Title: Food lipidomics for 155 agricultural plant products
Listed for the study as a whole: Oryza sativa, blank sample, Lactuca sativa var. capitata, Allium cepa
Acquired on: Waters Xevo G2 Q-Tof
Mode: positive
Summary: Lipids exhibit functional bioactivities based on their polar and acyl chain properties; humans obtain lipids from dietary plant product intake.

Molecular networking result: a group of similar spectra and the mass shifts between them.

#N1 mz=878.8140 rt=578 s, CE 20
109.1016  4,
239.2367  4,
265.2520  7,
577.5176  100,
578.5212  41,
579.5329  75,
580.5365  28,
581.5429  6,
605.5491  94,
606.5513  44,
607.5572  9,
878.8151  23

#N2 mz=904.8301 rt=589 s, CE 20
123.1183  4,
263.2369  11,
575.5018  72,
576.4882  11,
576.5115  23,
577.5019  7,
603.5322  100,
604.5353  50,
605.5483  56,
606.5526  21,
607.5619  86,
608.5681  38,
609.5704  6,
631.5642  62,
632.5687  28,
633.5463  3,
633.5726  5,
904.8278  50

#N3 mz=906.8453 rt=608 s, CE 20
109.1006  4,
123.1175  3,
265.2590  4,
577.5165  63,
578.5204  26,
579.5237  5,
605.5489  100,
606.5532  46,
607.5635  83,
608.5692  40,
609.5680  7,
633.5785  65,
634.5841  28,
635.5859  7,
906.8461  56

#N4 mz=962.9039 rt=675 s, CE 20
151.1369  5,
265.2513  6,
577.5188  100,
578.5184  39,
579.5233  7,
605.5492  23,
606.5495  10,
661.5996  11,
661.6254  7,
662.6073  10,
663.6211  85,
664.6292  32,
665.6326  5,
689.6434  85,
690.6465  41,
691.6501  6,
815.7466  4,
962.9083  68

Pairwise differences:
N3 - N2: 2.0151 (+H2)
N4 - N3: 56.0586 (+C4H8)
N3 - N1: 28.0312 (+C2H4)

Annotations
N3: Level 3: TG 54:1 | C57H108O6 | [M+NH4]+.
N2: Main product ions: 631.5642 C41H75O4+, 605.5483 C39H73O4+, 603.5322 C39H71O4+, 575.5018 C37H67O4+. Lipid: TG 54:2 (C57H106O6, [M+NH4]+).
N4: Ion formula probably C61H120NO6+.
N1: triacylglycerol; TG 52:1; C55H104O6; [M+NH4]+.
